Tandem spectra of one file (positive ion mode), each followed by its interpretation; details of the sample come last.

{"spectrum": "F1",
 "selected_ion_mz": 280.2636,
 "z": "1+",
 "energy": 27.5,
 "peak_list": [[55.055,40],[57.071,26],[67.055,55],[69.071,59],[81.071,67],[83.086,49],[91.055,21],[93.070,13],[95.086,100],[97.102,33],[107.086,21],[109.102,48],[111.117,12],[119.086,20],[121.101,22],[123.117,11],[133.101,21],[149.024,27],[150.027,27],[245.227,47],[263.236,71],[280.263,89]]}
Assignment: The ion is C18H34NO+. Class: Fatty Acyls. Estimated probability 1.00.
Assigned peaks: m/z 55.055 C4H7+ | m/z 57.071 C4H9+ | m/z 67.055 C5H7+ | m/z 69.071 C5H9+ | m/z 81.071 C6H9+ (C12H25NO lost) | m/z 83.086 C6H11+ (C12H23NO lost) | m/z 91.055 C7H7+ (C11H27NO lost) | m/z 93.070 C7H9+ (C11H25NO lost) | m/z 95.086 C7H11+ (C11H23NO lost) | m/z 97.102 C7H13+ (C11H21NO lost) | m/z 107.086 C8H11+ (C10H23NO lost) | m/z 109.102 C8H13+ (C10H21NO lost) | m/z 111.117 C8H15+ (C10H19NO lost) | m/z 119.086 C9H11+ (C9H23NO lost) | m/z 121.101 C9H13+ (C9H21NO lost) | m/z 123.117 C9H15+ (C9H19NO lost) | m/z 133.101 C10H13+ (C8H21NO lost) | m/z 245.227 C18H29+ (H2O + NH3 lost) | m/z 263.236 C18H31O+ (NH3 lost) | m/z 280.263 C18H34NO+ (precursor)

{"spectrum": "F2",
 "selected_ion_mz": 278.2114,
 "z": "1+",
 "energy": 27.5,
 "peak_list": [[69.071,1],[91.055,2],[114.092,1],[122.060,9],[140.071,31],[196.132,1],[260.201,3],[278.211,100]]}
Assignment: The ion is C17H28NO2+. Estimated probability 0.99.
Assigned peaks: m/z 69.071 C5H9+ | m/z 91.055 C7H7+ (C10H21NO2 lost) | m/z 114.092 C6H12NO+ (C11H16O lost) | m/z 122.060 C7H8NO+ (C10H20O lost) | m/z 140.071 C7H10NO2+ (C10H18 lost) | m/z 260.201 C17H26NO+ (H2O lost) | m/z 278.211 C17H28NO2+ (precursor)

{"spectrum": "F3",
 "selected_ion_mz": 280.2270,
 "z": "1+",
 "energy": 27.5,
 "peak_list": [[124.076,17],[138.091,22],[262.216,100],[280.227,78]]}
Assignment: Likely formula C17H29NO2 ([M+H]+, ion C17H30NO2+). Estimated probability 0.78.
Assigned peaks: m/z 124.076 C7H10NO+ (C10H20O lost) | m/z 138.091 C8H12NO+ (C9H18O lost) | m/z 262.216 C17H28NO+ (H2O lost) | m/z 280.227 C17H30NO2+ (precursor)

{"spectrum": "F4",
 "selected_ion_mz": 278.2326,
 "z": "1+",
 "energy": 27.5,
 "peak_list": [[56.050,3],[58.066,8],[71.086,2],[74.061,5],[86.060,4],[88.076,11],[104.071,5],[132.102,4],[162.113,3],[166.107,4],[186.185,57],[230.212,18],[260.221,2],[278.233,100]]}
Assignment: Likely formula C14H31NO4 ([M+H]+, ion C14H32NO4+). Class: Organonitrogen compounds. Estimated probability 0.92.
Chance of each structure for C14H31NO4 [M+H]+: CCCCCCCC[N+]([O-])(CCO)CCOCCO (in silico) (0.18) | 3-[2,3-dihydroxypropyl(octyl)amino]propane-1,2-diol, CCCCCCCCN(CC(O)CO)CC(O)CO (0.04) | not listed (0.78)
Assigned peaks: m/z 56.050 C3H6N+ | m/z 58.066 C3H8N+ | m/z 74.061 C3H8NO+ | m/z 86.060 C4H8NO+ (C10H24O3 lost) | m/z 88.076 C4H10NO+ (C10H22O3 lost) | m/z 104.071 C4H10NO2+ (C10H22O2 lost) | m/z 132.102 C6H14NO2+ (C8H18O2 lost) | m/z 162.113 C7H16NO3+ (C7H16O lost) | m/z 166.107 C6H16NO4+ (C8H16 lost) | m/z 186.185 C11H24NO+ (C3H8O3 lost) | m/z 230.212 C13H28NO2+ (CH4O2 lost) | m/z 278.233 C14H32NO4+ (precursor)

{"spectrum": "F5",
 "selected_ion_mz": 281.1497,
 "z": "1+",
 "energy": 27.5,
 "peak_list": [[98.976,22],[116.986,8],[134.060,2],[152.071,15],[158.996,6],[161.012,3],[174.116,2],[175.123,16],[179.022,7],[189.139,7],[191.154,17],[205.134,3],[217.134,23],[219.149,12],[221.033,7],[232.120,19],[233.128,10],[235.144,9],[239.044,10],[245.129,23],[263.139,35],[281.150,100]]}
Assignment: Ion formula probably C14H21N2O4+. Estimated probability 0.81.
Assigned peaks: m/z 134.060 C8H8NO+ (C6H13NO3 lost) | m/z 152.071 C8H10NO2+ (C6H11NO2 lost) | m/z 175.123 C11H15N2+ (C3H6O4 lost) | m/z 189.139 C12H17N2+ (C2H4O4 lost) | m/z 191.154 C12H19N2+ (C2H2O4 lost) | m/z 205.134 C12H17N2O+ (C2H4O3 lost) | m/z 217.134 C13H17N2O+ (CH2O2 + H2O lost) | m/z 219.149 C13H19N2O+ (CH2O3 lost) | m/z 232.120 C13H16N2O2+• | m/z 233.128 C13H17N2O2+ (CH4O2 lost) | m/z 235.144 C13H19N2O2+ (CH2O2 lost) | m/z 245.129 C14H17N2O2+ (2 H2O lost) | m/z 263.139 C14H19N2O3+ (H2O lost) | m/z 281.150 C14H21N2O4+ (precursor)

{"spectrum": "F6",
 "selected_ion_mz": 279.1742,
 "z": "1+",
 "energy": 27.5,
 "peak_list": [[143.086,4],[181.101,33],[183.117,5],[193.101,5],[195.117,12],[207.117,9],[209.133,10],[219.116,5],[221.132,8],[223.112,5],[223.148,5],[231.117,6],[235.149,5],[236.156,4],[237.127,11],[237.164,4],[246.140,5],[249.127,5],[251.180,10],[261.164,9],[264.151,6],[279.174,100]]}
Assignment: The ion is C20H23O+. Estimated probability 0.97.
Assigned peaks: m/z 143.086 C11H11+ (C9H12O lost) | m/z 181.101 C14H13+ (C6H10O lost) | m/z 183.117 C14H15+ (C6H8O lost) | m/z 193.101 C15H13+ (C5H10O lost) | m/z 195.117 C15H15+ (C5H8O lost) | m/z 207.117 C16H15+ (C4H8O lost) | m/z 209.133 C16H17+ (C4H6O lost) | m/z 219.116 C17H15+ (C3H8O lost) | m/z 221.132 C17H17+ (C3H6O lost) | m/z 223.112 C16H15O+ (C4H8 lost) | m/z 223.148 C17H19+ (C3H4O lost) | m/z 231.117 C18H15+ (C2H8O lost) | m/z 235.149 C18H19+ (C2H4O lost) | m/z 236.156 C18H20+• | m/z 237.127 C17H17O+ (C3H6 lost) | m/z 237.164 C18H21+ (C2H2O lost) | m/z 246.140 C19H18+• | m/z 249.127 C18H17O+ (C2H6 lost) | m/z 251.180 C19H23+ (CO lost) | m/z 261.164 C20H21+ (H2O lost) | m/z 264.151 C19H20O+• | m/z 279.174 C20H23O+ (precursor)

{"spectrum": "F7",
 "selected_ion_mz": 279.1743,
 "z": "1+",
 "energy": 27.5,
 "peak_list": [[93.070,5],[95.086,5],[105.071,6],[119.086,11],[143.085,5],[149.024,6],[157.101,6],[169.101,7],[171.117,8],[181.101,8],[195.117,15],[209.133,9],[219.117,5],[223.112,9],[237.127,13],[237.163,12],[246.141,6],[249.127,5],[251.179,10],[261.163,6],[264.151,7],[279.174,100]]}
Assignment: The ion is C20H23O+. Estimated probability 0.97.
Assigned peaks: m/z 93.070 C7H9+ (C13H14O lost) | m/z 95.086 C7H11+ (C13H12O lost) | m/z 105.071 C8H9+ (C12H14O lost) | m/z 119.086 C9H11+ (C11H12O lost) | m/z 143.085 C11H11+ (C9H12O lost) | m/z 157.101 C12H13+ (C8H10O lost) | m/z 169.101 C13H13+ (C7H10O lost) | m/z 171.117 C13H15+ (C7H8O lost) | m/z 181.101 C14H13+ (C6H10O lost) | m/z 195.117 C15H15+ (C5H8O lost) | m/z 209.133 C16H17+ (C4H6O lost) | m/z 219.117 C17H15+ (C3H8O lost) | m/z 223.112 C16H15O+ (C4H8 lost) | m/z 237.127 C17H17O+ (C3H6 lost) | m/z 246.141 C19H18+• | m/z 249.127 C18H17O+ (C2H6 lost) | m/z 251.179 C19H23+ (CO lost) | m/z 264.151 C19H20O+• | m/z 279.174 C20H23O+ (precursor)

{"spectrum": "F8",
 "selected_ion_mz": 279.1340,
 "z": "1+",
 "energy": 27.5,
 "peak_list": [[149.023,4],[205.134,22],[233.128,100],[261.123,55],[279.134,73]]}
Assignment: Likely formula C14H18N2O4 ([M+H]+, ion C14H19N2O4+). Estimated probability 0.88.
Assigned peaks: m/z 205.134 C12H17N2O+ (C2H2O3 lost) | m/z 233.128 C13H17N2O2+ (CH2O2 lost) | m/z 261.123 C14H17N2O3+ (H2O lost) | m/z 279.134 C14H19N2O4+ (precursor)

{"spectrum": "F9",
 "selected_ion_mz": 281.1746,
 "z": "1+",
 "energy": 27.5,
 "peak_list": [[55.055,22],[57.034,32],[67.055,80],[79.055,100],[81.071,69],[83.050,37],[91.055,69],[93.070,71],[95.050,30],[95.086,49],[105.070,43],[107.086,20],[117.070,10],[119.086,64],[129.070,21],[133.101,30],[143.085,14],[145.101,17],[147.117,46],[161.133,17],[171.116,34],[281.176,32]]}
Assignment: The ion is C16H25O4+. Estimated probability 1.00.
Assigned peaks: m/z 55.055 C4H7+ | m/z 57.034 C3H5O+ | m/z 67.055 C5H7+ | m/z 79.055 C6H7+ | m/z 81.071 C6H9+ | m/z 83.050 C5H7O+ (C11H18O3 lost) | m/z 91.055 C7H7+ (C9H18O4 lost) | m/z 93.070 C7H9+ (C9H16O4 lost) | m/z 95.050 C6H7O+ (C10H18O3 lost) | m/z 95.086 C7H11+ (C9H14O4 lost) | m/z 105.070 C8H9+ (C8H16O4 lost) | m/z 107.086 C8H11+ (C8H14O4 lost) | m/z 117.070 C9H9+ (C7H16O4 lost) | m/z 119.086 C9H11+ (C7H14O4 lost) | m/z 129.070 C10H9+ (C6H16O4 lost) | m/z 133.101 C10H13+ (C6H12O4 lost) | m/z 143.085 C11H11+ (C5H14O4 lost) | m/z 145.101 C11H13+ (C5H12O4 lost) | m/z 147.117 C11H15+ (C5H10O4 lost) | m/z 161.133 C12H17+ (C4H8O4 lost) | m/z 171.116 C13H15+ (C3H10O4 lost) | m/z 281.176 C16H25O4+ (precursor)

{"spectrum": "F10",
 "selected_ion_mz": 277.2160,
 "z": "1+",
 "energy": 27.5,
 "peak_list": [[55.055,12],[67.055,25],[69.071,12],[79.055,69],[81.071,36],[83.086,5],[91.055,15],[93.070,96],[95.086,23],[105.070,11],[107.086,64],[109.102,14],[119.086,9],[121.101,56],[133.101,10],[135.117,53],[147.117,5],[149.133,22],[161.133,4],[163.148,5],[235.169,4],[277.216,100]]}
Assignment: The ion is C18H29O2+. Class: Fatty Acyls. Estimated probability 1.00.
Assigned peaks: m/z 55.055 C4H7+ | m/z 67.055 C5H7+ | m/z 69.071 C5H9+ | m/z 79.055 C6H7+ (C12H22O2 lost) | m/z 81.071 C6H9+ (C12H20O2 lost) | m/z 83.086 C6H11+ (C12H18O2 lost) | m/z 91.055 C7H7+ (C11H22O2 lost) | m/z 93.070 C7H9+ (C11H20O2 lost) | m/z 95.086 C7H11+ (C11H18O2 lost) | m/z 105.070 C8H9+ (C10H20O2 lost) | m/z 107.086 C8H11+ (C10H18O2 lost) | m/z 109.102 C8H13+ (C10H16O2 lost) | m/z 119.086 C9H11+ (C9H18O2 lost) | m/z 121.101 C9H13+ (C9H16O2 lost) | m/z 133.101 C10H13+ (C8H16O2 lost) | m/z 135.117 C10H15+ (C8H14O2 lost) | m/z 147.117 C11H15+ (C7H14O2 lost) | m/z 149.133 C11H17+ (C7H12O2 lost) | m/z 161.133 C12H17+ (C6H12O2 lost) | m/z 163.148 C12H19+ (C6H10O2 lost) | m/z 235.169 C15H23O2+ (C3H6 lost) | m/z 277.216 C18H29O2+ (precursor)

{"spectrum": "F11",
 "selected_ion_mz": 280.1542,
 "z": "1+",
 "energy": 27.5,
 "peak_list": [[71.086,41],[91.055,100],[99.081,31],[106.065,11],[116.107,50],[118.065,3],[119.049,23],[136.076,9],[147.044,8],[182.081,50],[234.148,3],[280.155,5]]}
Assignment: The ion is C15H22NO4+. Estimated probability 1.00.
Assigned peaks: m/z 71.086 C5H11+ | m/z 91.055 C7H7+ (C8H15NO4 lost) | m/z 99.081 C6H11O+ (C9H11NO3 lost) | m/z 106.065 C7H8N+ (C8H14O4 lost) | m/z 116.107 C6H14NO+ (C9H8O3 lost) | m/z 119.049 C8H7O+ (C7H15NO3 lost) | m/z 136.076 C8H10NO+ (C7H12O3 lost) | m/z 147.044 C9H7O2+ (C6H15NO2 lost) | m/z 182.081 C9H12NO3+ (C6H10O lost) | m/z 280.155 C15H22NO4+ (precursor)

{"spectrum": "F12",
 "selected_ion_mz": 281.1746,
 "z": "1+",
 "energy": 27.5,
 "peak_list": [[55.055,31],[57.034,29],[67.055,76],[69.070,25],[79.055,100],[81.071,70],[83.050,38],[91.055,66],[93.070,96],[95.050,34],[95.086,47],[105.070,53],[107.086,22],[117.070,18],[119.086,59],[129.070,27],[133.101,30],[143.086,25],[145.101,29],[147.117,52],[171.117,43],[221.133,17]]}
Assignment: The ion is C16H25O4+. Estimated probability 1.00.
Assigned peaks: m/z 57.034 C3H5O+ | m/z 67.055 C5H7+ | m/z 69.070 C5H9+ | m/z 79.055 C6H7+ | m/z 81.071 C6H9+ | m/z 83.050 C5H7O+ (C11H18O3 lost) | m/z 91.055 C7H7+ (C9H18O4 lost) | m/z 93.070 C7H9+ (C9H16O4 lost) | m/z 95.050 C6H7O+ (C10H18O3 lost) | m/z 95.086 C7H11+ (C9H14O4 lost) | m/z 105.070 C8H9+ (C8H16O4 lost) | m/z 107.086 C8H11+ (C8H14O4 lost) | m/z 117.070 C9H9+ (C7H16O4 lost) | m/z 119.086 C9H11+ (C7H14O4 lost) | m/z 129.070 C10H9+ (C6H16O4 lost) | m/z 133.101 C10H13+ (C6H12O4 lost) | m/z 143.086 C11H11+ (C5H14O4 lost) | m/z 145.101 C11H13+ (C5H12O4 lost) | m/z 147.117 C11H15+ (C5H10O4 lost) | m/z 171.117 C13H15+ (C3H10O4 lost)

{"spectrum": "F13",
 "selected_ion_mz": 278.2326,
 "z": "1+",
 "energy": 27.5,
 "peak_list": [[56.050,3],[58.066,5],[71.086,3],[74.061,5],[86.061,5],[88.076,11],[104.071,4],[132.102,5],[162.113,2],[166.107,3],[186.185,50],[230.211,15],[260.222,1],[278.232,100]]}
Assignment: Likely formula C14H31NO4 ([M+H]+, ion C14H32NO4+). Estimated probability 0.92.
Chance of each structure for C14H31NO4 [M+H]+: CCCCCCCC[N+]([O-])(CCO)CCOCCO (in silico) (0.18) | 3-[2,3-dihydroxypropyl(octyl)amino]propane-1,2-diol, CCCCCCCCN(CC(O)CO)CC(O)CO (0.04) | not listed (0.78)
Assigned peaks: m/z 56.050 C3H6N+ | m/z 58.066 C3H8N+ | m/z 71.086 C5H11+ | m/z 74.061 C3H8NO+ | m/z 86.061 C4H8NO+ (C10H24O3 lost) | m/z 88.076 C4H10NO+ (C10H22O3 lost) | m/z 104.071 C4H10NO2+ (C10H22O2 lost) | m/z 132.102 C6H14NO2+ (C8H18O2 lost) | m/z 162.113 C7H16NO3+ (C7H16O lost) | m/z 166.107 C6H16NO4+ (C8H16 lost) | m/z 186.185 C11H24NO+ (C3H8O3 lost) | m/z 230.211 C13H28NO2+ (CH4O2 lost) | m/z 278.232 C14H32NO4+ (precursor)

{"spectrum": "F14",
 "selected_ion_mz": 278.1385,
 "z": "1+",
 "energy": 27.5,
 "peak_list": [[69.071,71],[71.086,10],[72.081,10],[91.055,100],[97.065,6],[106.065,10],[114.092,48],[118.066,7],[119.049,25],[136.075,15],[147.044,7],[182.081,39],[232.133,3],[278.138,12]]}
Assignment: Likely formula C15H19NO4 ([M+H]+, ion C15H20NO4+). Estimated probability 0.91.
Assigned peaks: m/z 69.071 C5H9+ | m/z 71.086 C5H11+ | m/z 72.081 C4H10N+ | m/z 91.055 C7H7+ (C8H13NO4 lost) | m/z 97.065 C6H9O+ (C9H11NO3 lost) | m/z 106.065 C7H8N+ (C8H12O4 lost) | m/z 114.092 C6H12NO+ (C9H8O3 lost) | m/z 118.066 C8H8N+ (C7H12O4 lost) | m/z 119.049 C8H7O+ (C7H13NO3 lost) | m/z 136.075 C8H10NO+ (C7H10O3 lost) | m/z 147.044 C9H7O2+ (C6H13NO2 lost) | m/z 182.081 C9H12NO3+ (C6H8O lost) | m/z 278.138 C15H20NO4+ (precursor)

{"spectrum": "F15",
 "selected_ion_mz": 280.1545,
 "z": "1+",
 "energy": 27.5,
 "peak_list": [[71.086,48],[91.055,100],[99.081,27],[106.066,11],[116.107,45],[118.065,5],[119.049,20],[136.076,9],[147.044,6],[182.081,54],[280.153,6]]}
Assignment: The ion is C15H22NO4+. Estimated probability 1.00.
Assigned peaks: m/z 71.086 C5H11+ | m/z 91.055 C7H7+ (C8H15NO4 lost) | m/z 99.081 C6H11O+ (C9H11NO3 lost) | m/z 106.066 C7H8N+ (C8H14O4 lost) | m/z 116.107 C6H14NO+ (C9H8O3 lost) | m/z 118.065 C8H8N+ (C7H14O4 lost) | m/z 119.049 C8H7O+ (C7H15NO3 lost) | m/z 136.076 C8H10NO+ (C7H12O3 lost) | m/z 147.044 C9H7O2+ (C6H15NO2 lost) | m/z 182.081 C9H12NO3+ (C6H10O lost) | m/z 280.153 C15H22NO4+ (precursor)

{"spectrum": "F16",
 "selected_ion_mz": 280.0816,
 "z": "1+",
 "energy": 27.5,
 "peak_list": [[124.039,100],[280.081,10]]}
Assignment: The ion is C13H14NO6+. Class: Pyridines and derivatives. Estimated probability 0.95.
Assigned peaks: m/z 124.039 C6H6NO2+ (C7H8O4 lost) | m/z 280.081 C13H14NO6+ (precursor)

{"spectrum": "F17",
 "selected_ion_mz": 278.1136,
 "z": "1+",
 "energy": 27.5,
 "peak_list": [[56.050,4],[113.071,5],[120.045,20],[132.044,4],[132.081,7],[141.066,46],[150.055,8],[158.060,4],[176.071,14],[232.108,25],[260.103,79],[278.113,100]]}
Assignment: Likely formula C13H15N3O4 ([M+H]+, ion C13H16N3O4+). Estimated probability 0.84.
Assigned peaks: m/z 56.050 C3H6N+ | m/z 113.071 C5H9N2O+ (C8H7NO3 lost) | m/z 120.045 C7H6NO+ (C6H10N2O3 lost) | m/z 132.044 C8H6NO+ (C5H10N2O3 lost) | m/z 132.081 C9H10N+ (C4H6N2O4 lost) | m/z 141.066 C6H9N2O2+ (C7H7NO2 lost) | m/z 150.055 C8H8NO2+ (C5H8N2O2 lost) | m/z 158.060 C10H8NO+ (C3H8N2O3 lost) | m/z 176.071 C10H10NO2+ (C3H6N2O2 lost) | m/z 232.108 C12H14N3O2+ (CH2O2 lost) | m/z 260.103 C13H14N3O3+ (H2O lost) | m/z 278.113 C13H16N3O4+ (precursor)

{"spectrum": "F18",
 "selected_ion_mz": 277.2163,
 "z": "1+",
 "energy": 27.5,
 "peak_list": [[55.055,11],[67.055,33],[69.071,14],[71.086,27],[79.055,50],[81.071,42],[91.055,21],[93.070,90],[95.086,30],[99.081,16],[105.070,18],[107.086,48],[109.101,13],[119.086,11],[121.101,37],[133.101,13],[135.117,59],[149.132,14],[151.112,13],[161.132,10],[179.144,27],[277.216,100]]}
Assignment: The ion is C18H29O2+. Estimated probability 1.00.
Assigned peaks: m/z 55.055 C4H7+ | m/z 67.055 C5H7+ | m/z 69.071 C5H9+ | m/z 71.086 C5H11+ | m/z 79.055 C6H7+ (C12H22O2 lost) | m/z 81.071 C6H9+ (C12H20O2 lost) | m/z 91.055 C7H7+ (C11H22O2 lost) | m/z 93.070 C7H9+ (C11H20O2 lost) | m/z 95.086 C7H11+ (C11H18O2 lost) | m/z 99.081 C6H11O+ (C12H18O lost) | m/z 105.070 C8H9+ (C10H20O2 lost) | m/z 107.086 C8H11+ (C10H18O2 lost) | m/z 109.101 C8H13+ (C10H16O2 lost) | m/z 119.086 C9H11+ (C9H18O2 lost) | m/z 121.101 C9H13+ (C9H16O2 lost) | m/z 133.101 C10H13+ (C8H16O2 lost) | m/z 135.117 C10H15+ (C8H14O2 lost) | m/z 149.132 C11H17+ (C7H12O2 lost) | m/z 151.112 C10H15O+ (C8H14O lost) | m/z 161.132 C12H17+ (C6H12O2 lost) | m/z 179.144 C12H19O+ (C6H10O lost) | m/z 277.216 C18H29O2+ (precursor)

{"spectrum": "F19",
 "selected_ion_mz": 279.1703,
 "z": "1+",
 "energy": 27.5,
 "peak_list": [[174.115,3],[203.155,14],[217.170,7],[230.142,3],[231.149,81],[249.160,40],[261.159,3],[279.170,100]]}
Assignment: The ion is C15H23N2O3+. Estimated probability 0.92.
Assigned peaks: m/z 203.155 C13H19N2+ (C2H4O3 lost) | m/z 217.170 C14H21N2+ (CH2O3 lost) | m/z 231.149 C14H19N2O+ (CH4O2 lost) | m/z 249.160 C14H21N2O2+ (CH2O lost) | m/z 279.170 C15H23N2O3+ (precursor)

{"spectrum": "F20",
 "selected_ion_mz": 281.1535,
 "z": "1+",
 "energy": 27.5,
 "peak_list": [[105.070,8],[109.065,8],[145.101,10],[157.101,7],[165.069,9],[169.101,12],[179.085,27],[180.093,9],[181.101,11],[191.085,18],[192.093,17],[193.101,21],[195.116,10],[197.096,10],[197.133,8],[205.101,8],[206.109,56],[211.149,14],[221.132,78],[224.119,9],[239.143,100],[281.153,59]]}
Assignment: The ion is C19H21O2+. Estimated probability 1.00.
Assigned peaks: m/z 105.070 C8H9+ (C11H12O2 lost) | m/z 109.065 C7H9O+ (C12H12O lost) | m/z 145.101 C11H13+ (C8H8O2 lost) | m/z 157.101 C12H13+ (C7H8O2 lost) | m/z 165.069 C13H9+ (C6H12O2 lost) | m/z 169.101 C13H13+ (C6H8O2 lost) | m/z 179.085 C14H11+ (C5H10O2 lost) | m/z 181.101 C14H13+ (C5H8O2 lost) | m/z 191.085 C15H11+ (C4H10O2 lost) | m/z 192.093 C15H12+• | m/z 193.101 C15H13+ (C4H8O2 lost) | m/z 195.116 C15H15+ (C4H6O2 lost) | m/z 197.096 C14H13O+ (C5H8O lost) | m/z 197.133 C15H17+ (C4H4O2 lost) | m/z 205.101 C16H13+ (C3H8O2 lost) | m/z 206.109 C16H14+• | m/z 211.149 C16H19+ (C3H2O2 lost) | m/z 221.132 C17H17+ (C2H4O2 lost) | m/z 239.143 C17H19O+ (C2H2O lost) | m/z 281.153 C19H21O2+ (precursor)

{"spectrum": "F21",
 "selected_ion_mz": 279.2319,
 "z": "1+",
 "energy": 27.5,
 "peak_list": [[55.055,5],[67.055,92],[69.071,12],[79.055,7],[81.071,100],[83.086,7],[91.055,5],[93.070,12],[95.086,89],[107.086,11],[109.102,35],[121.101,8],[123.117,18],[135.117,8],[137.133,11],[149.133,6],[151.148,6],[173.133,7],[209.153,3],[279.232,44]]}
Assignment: The ion is C18H31O2+. Class: Fatty Acyls. Estimated probability 1.00.
Assigned peaks: m/z 55.055 C4H7+ | m/z 67.055 C5H7+ | m/z 69.071 C5H9+ | m/z 79.055 C6H7+ | m/z 81.071 C6H9+ (C12H22O2 lost) | m/z 83.086 C6H11+ (C12H20O2 lost) | m/z 91.055 C7H7+ (C11H24O2 lost) | m/z 93.070 C7H9+ (C11H22O2 lost) | m/z 95.086 C7H11+ (C11H20O2 lost) | m/z 107.086 C8H11+ (C10H20O2 lost) | m/z 109.102 C8H13+ (C10H18O2 lost) | m/z 121.101 C9H13+ (C9H18O2 lost) | m/z 123.117 C9H15+ (C9H16O2 lost) | m/z 135.117 C10H15+ (C8H16O2 lost) | m/z 137.133 C10H17+ (C8H14O2 lost) | m/z 149.133 C11H17+ (C7H14O2 lost) | m/z 151.148 C11H19+ (C7H12O2 lost) | m/z 279.232 C18H31O2+ (precursor)

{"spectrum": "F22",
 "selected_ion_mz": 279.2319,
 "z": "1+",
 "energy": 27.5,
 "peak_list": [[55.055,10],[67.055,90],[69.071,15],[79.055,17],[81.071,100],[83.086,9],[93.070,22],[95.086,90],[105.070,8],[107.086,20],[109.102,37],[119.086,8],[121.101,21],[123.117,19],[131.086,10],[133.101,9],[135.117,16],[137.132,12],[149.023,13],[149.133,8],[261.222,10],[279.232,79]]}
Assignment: The ion is C18H31O2+. Class: Fatty Acyls. Estimated probability 1.00.
Assigned peaks: m/z 55.055 C4H7+ | m/z 67.055 C5H7+ | m/z 69.071 C5H9+ | m/z 79.055 C6H7+ | m/z 81.071 C6H9+ (C12H22O2 lost) | m/z 83.086 C6H11+ (C12H20O2 lost) | m/z 93.070 C7H9+ (C11H22O2 lost) | m/z 95.086 C7H11+ (C11H20O2 lost) | m/z 105.070 C8H9+ (C10H22O2 lost) | m/z 107.086 C8H11+ (C10H20O2 lost) | m/z 109.102 C8H13+ (C10H18O2 lost) | m/z 119.086 C9H11+ (C9H20O2 lost) | m/z 121.101 C9H13+ (C9H18O2 lost) | m/z 123.117 C9H15+ (C9H16O2 lost) | m/z 131.086 C10H11+ (C8H20O2 lost) | m/z 133.101 C10H13+ (C8H18O2 lost) | m/z 135.117 C10H15+ (C8H16O2 lost) | m/z 137.132 C10H17+ (C8H14O2 lost) | m/z 149.133 C11H17+ (C7H14O2 lost) | m/z 261.222 C18H29O+ (H2O lost) | m/z 279.232 C18H31O2+ (precursor)

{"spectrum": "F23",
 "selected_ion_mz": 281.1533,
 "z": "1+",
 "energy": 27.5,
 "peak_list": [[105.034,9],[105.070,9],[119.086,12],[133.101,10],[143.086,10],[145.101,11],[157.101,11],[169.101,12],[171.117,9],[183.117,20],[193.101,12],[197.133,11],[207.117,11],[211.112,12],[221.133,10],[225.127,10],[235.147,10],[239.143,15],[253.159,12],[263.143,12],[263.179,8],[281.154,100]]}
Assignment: The ion is C19H21O2+. Estimated probability 0.95.
Assigned peaks: m/z 105.034 C7H5O+ (C12H16O lost) | m/z 105.070 C8H9+ (C11H12O2 lost) | m/z 119.086 C9H11+ (C10H10O2 lost) | m/z 133.101 C10H13+ (C9H8O2 lost) | m/z 143.086 C11H11+ (C8H10O2 lost) | m/z 145.101 C11H13+ (C8H8O2 lost) | m/z 157.101 C12H13+ (C7H8O2 lost) | m/z 169.101 C13H13+ (C6H8O2 lost) | m/z 171.117 C13H15+ (C6H6O2 lost) | m/z 183.117 C14H15+ (C5H6O2 lost) | m/z 193.101 C15H13+ (C4H8O2 lost) | m/z 197.133 C15H17+ (C4H4O2 lost) | m/z 207.117 C16H15+ (C3H6O2 lost) | m/z 211.112 C15H15O+ (C4H6O lost) | m/z 221.133 C17H17+ (C2H4O2 lost) | m/z 225.127 C16H17O+ (C3H4O lost) | m/z 239.143 C17H19O+ (C2H2O lost) | m/z 253.159 C18H21O+ (CO lost) | m/z 263.143 C19H19O+ (H2O lost) | m/z 281.154 C19H21O2+ (precursor)

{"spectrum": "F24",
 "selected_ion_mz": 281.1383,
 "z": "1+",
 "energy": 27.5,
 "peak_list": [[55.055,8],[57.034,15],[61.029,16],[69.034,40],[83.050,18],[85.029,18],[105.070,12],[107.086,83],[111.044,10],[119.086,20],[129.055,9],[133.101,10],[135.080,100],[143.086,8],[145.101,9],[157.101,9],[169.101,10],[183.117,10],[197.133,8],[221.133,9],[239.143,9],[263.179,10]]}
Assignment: The ion is C15H21O5+. Estimated probability 1.00.
Chance of each structure for C15H22O6 [M+H-H2O]+: Cc1ccc(C2OC(CO)C(O)C(C(O)CO)O2)cc1C (0.18) | Cc1ccc(C2OCC(O)C(C(O)C(O)CO)O2)cc1C (0.08) | not listed (0.74)
Assigned peaks: m/z 55.055 C4H7+ | m/z 57.034 C3H5O+ | m/z 61.029 C2H5O2+ | m/z 69.034 C4H5O+ | m/z 83.050 C5H7O+ (C10H14O4 lost) | m/z 85.029 C4H5O2+ (C11H16O3 lost) | m/z 105.070 C8H9+ (C7H12O5 lost) | m/z 107.086 C8H11+ (C7H10O5 lost) | m/z 111.044 C6H7O2+ (C9H14O3 lost) | m/z 119.086 C9H11+ (C6H10O5 lost) | m/z 129.055 C6H9O3+ (C9H12O2 lost) | m/z 133.101 C10H13+ (C5H8O5 lost) | m/z 135.080 C9H11O+ (C6H10O4 lost) | m/z 143.086 C11H11+ (C4H10O5 lost) | m/z 145.101 C11H13+ (C4H8O5 lost) | m/z 157.101 C12H13+ (C3H8O5 lost) | m/z 169.101 C13H13+ (C2H8O5 lost) | m/z 183.117 C14H15+ (CH6O5 lost)

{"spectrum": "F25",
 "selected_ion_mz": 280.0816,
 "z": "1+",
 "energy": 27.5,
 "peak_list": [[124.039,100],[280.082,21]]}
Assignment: The ion is C13H14NO6+. Class: Pyridines and derivatives. Estimated probability 0.95.
Assigned peaks: m/z 124.039 C6H6NO2+ (C7H8O4 lost) | m/z 280.082 C13H14NO6+ (precursor)

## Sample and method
Organism listed for the study: Taxus wallichiana var. chinensis
Acquired on: Q Exactive
Data set: Reference metabolome of Taxus wallichiana var. chinensis, several tissues, redundant spectra removed
